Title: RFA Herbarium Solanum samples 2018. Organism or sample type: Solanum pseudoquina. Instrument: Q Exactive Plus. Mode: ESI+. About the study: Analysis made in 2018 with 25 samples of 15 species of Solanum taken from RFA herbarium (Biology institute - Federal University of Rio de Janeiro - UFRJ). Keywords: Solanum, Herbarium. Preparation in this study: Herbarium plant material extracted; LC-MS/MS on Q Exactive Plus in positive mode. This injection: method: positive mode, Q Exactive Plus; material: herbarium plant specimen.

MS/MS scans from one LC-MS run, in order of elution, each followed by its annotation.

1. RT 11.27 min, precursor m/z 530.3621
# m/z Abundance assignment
530.3604 100.0 C35H48NO3+ precursor
512.3502 28.6 C35H46NO2+
273.2205 17.9 C19H29O+
240.1373 11.8 C16H18NO+
255.2093 4.5
238.1219 2.8 C16H16NO+
106.0724 1.5
278.8962 1.5
330.1382 1.4
518.5912 1.2
103.9178 1.2
148.8804 1.2
ID: Tentative composition C35H48NO3+. Estimated probability 0.51.

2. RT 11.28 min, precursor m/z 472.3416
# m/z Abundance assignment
472.3410 100.0 C29H46NO4+ precursor
412.3199 13.1 C27H42NO2+
273.2205 12.5 C19H29O+
255.2100 4.9 C19H27+
161.1321 3.0 C12H17+
442.3374 0.8
147.1171 0.6 C11H15+
140.1064 0.6 C8H14NO+
ID: Composition C29H46NO4+; not identified further. Class: Steroids and steroid derivatives. Estimated probability 1.00.

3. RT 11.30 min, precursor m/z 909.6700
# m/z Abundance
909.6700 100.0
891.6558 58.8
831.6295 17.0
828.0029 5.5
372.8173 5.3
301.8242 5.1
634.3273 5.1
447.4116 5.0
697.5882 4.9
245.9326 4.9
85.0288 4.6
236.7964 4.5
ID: Unknown.

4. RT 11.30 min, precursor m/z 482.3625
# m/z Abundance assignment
482.3643 100.0 C31H48NO3+ precursor
422.3421 58.9 C29H44NO+
273.2209 14.8 C19H29O+
150.1275 14.4 C10H16N+
255.2097 4.6 C19H27+
161.1323 3.6 C12H17+
148.1120 1.4
452.3180 1.1
253.1949 0.7
135.1160 0.7
159.9584 0.7
126.1073 0.6
215.1273 0.6
ID: Precursor ion composition C31H48NO3+; no structure assigned.

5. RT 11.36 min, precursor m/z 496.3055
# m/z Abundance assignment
496.3044 100.0 C30H42NO5+ precursor
436.2837 94.0 C28H38NO3+
271.2050 64.3 C19H27O+
253.1944 30.1 C19H25+
166.0858 26.1 C9H12NO2+
121.1011 5.5 C9H13+
157.1012 4.6 C12H13+
147.1172 3.2
109.1018 3.0
175.1122 2.5
107.0860 2.2
159.1171 1.9
171.1172 1.8
253.2198 1.5
145.1012 1.4
133.1012 1.3
151.1115 1.0
ID: Composition C30H42NO5+; not identified further. Estimated probability 0.93.

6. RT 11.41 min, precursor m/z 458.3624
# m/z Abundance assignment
458.3624 100.0 C29H48NO3+ precursor
98.0966 21.1 C6H12N+
398.3407 14.9 C27H44NO+
426.2901 2.5
273.2209 1.2 C19H29O+
271.2048 1.2 C19H27O+
126.1279 1.1 C8H16N+
422.2893 0.9
398.2887 0.8
440.3010 0.6
ID: Composition C29H48NO3+; not identified further. Estimated probability 0.98.

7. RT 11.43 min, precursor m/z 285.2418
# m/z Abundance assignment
97.1014 100.0 C7H13+
83.0858 87.2 C6H11+
249.2204 74.3 C17H29O+
111.1168 67.0 C8H15+
69.0703 66.7 C5H9+
231.2101 47.7 C17H27+
267.2313 36.7 C17H31O2+
125.1322 30.6 C9H17+
95.0857 30.0 C7H11+
285.2416 29.7 C17H33O3+ precursor
161.1320 25.0
81.0702 23.3 C6H9+
109.1013 23.0 C8H13+
179.1424 22.5
193.1587 22.2
153.1270 21.3 C10H17O+
175.1479 20.7
57.0705 20.1 C4H9+
55.0548 18.8 C4H7+
149.1323 18.8 C11H17+
165.1272 17.7
139.1114 17.6 C9H15O+
121.1011 17.3 C9H13+
135.1163 16.8 C10H15+
147.1163 15.5 C11H15+
133.1004 14.7 C10H13+
123.1167 12.8 C9H15+
71.0860 11.3 C5H11+
255.2313 11.2 C16H31O2+
167.1429 10.9 C11H19O+
151.1117 10.7 C10H15O+
185.1536 10.5 C11H21O2+
237.2212 10.3 C16H29O+
125.0960 9.8 C8H13O+
67.0547 9.2 C5H7+
107.0857 8.8 C8H11+
ID: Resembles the [M+H]+ spectrum of 16-hydroxypalmitic acid (O=C(O)CCCCCCCCCCCCCCCO, m/z 273.2424); the precursor differs by +C. 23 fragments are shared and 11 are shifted. Formula C17H32O3, [M+H]+. The link is tentative.

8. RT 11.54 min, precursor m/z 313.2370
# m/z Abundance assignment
295.2260 100.0 C18H31O3+
277.2155 38.4 C18H29O2+
313.2368 26.9 C18H33O4+ precursor
99.0793 17.4
141.1271 15.9
169.1219 12.9 C10H17O2+
71.0848 10.9
161.1323 6.5 C12H17+
163.1116 5.7 C11H15O+
179.1427 5.6 C12H19O+
151.1113 5.1 C10H15O+
127.1118 4.7 C8H15O+
259.2054 3.9 C18H27O+
135.1167 3.8 C10H15+
95.0844 3.3
81.0689 3.2 C6H9+
165.1258 3.2
145.0996 2.9
121.0996 2.7
67.0536 2.7
109.0998 2.6
153.1257 2.5
181.1207 2.4
107.0843 2.3
93.0689 2.2 C7H9+
83.0845 2.2 C6H11+
241.1936 2.1
71.0891 2.0
69.0693 1.9
119.0844 1.8 C9H11+
149.1310 1.7
97.0639 1.7 C6H9O+
147.1156 1.7
231.2095 1.6
111.0792 1.6
133.1003 1.6 C10H13+
ID: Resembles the [M+H]+ spectrum of FA 18:2;O (m/z 297.2424); the precursor differs by +O. 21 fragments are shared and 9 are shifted. So [M+H]+ of C18H32O4. Suggests an extra oxygen (hydroxylated or oxidized form). The formula is firmer than the structure.

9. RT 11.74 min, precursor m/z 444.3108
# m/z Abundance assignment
273.2206 100.0 C19H29O+
271.2050 36.7 C19H27O+
100.0759 27.8 C5H10NO+
253.1944 10.5 C19H25+
130.0862 8.6 C6H12NO2+
255.2103 8.0 C19H27+
172.1330 5.9 C9H18NO2+
98.0968 4.5 C6H12N+
161.1319 4.4 C12H17+
116.1069 4.1 C6H14NO+
121.1012 2.2
99.0806 2.0
135.1168 1.8
147.1168 1.5
112.0759 1.4
426.3019 1.4
157.1008 1.3
107.0857 1.2
175.1112 1.2
159.1167 1.1
308.1369 1.1
ID: Tentative composition C27H42NO4+. Estimated probability 0.81.

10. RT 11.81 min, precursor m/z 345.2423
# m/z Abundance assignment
271.2050 100.0 C19H27O+
253.1945 95.0 C19H25+
327.2310 79.3 C22H31O2+
345.2411 29.7 C22H33O3+ precursor
159.1164 16.3 C12H15+
147.1165 13.4 C11H15+
133.1010 11.6 C10H13+
231.1374 8.4 C15H19O2+
309.2205 7.3 C22H29O+
145.1011 6.7 C11H13+
254.2024 6.5
157.1007 6.4 C12H13+
121.1010 6.2 C9H13+
135.1166 5.4 C10H15+
81.0701 4.6 C6H9+
173.1318 3.9
171.1164 3.3
109.1012 3.2
163.1111 2.9
131.0852 2.8
107.0856 2.6
161.1319 2.3
197.1330 2.1
185.1320 2.1
285.1835 2.1
93.0700 2.0
211.1481 1.9
281.2266 1.9
119.0854 1.8
225.1633 1.7
175.1114 1.7
207.1382 1.7
143.0852 1.7
291.2101 1.6
199.1469 1.6
95.0856 1.4
ID: Composition C22H33O3+; not identified further. Estimated probability 1.00.
Ranked candidates: 17% Dinorhyocholic acid, CC(C(=O)O)C1CCC2C3C(O)C(O)C4CC(O)CCC4(C)C3CCC12C as [M+H-2H2O]+; 9% CC1C(=O)OC2CC3C4CCC5CC6OC6CC5(C)C4CCC3(C)C21 as [M+H]+; 7% CC1C(=O)OC2CC3C4CCC5CC(O)C(O)CC5(C)C4CCC3(C)C21 as [M+H-H2O]+; 4% CC(C(=O)O)C1CCC2C3CC(=O)C45CC4CCC5(C)C3CCC12C as [M+H]+; 4% CC1C(=O)OC2CC3C4CCC5CC(=O)CCC5(C)C4CCC3(C)C21 as [M+H]+; 59% not listed

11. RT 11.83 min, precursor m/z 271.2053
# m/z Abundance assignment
271.2049 100.0 C19H27O+ precursor
253.1944 71.5 C19H25+
157.1008 17.9 C12H13+
121.1011 14.6 C9H13+
147.1165 10.4 C11H15+
159.1165 10.1 C12H15+
175.1114 8.6 C12H15O+
109.1013 8.4 C8H13+
107.0856 7.5 C8H11+
133.1010 6.7 C10H13+
145.1007 4.8 C11H13+
197.1323 4.8 C15H17+
171.1165 4.1 C13H15+
211.1475 3.3 C16H19+
151.1113 2.9 C10H15O+
95.0857 2.6
173.1322 2.4
81.0703 2.3
143.0854 2.3
131.0854 2.2
119.0853 2.2
135.1165 2.1
149.0953 2.1
183.1167 1.8
93.0702 1.8
225.1631 1.8
185.1323 1.5
163.1115 1.4
161.1324 1.2
67.0547 1.2
177.1268 1.1
105.0701 1.0
123.1166 1.0
213.1632 0.9
224.1558 0.9
137.0960 0.8
ID: Composition C19H27O+; not identified further. Estimated probability 1.00. Co-elutes with 10, which gives this ion as a fragment: possibly formed in the source.

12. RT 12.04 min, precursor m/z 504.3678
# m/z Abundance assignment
444.3463 100.0 C28H46NO3+
273.2206 57.3 C19H29O+
504.3672 26.5 C30H50NO5+ precursor
255.2103 7.4 C19H27+
98.0966 4.9 C6H12N+
161.1321 4.0 C12H17+
172.1340 2.9
116.1080 2.6
273.1898 1.8
99.0813 1.5
147.1182 1.1
ID: Composition C30H50NO5+; not identified further. Estimated probability 0.99.
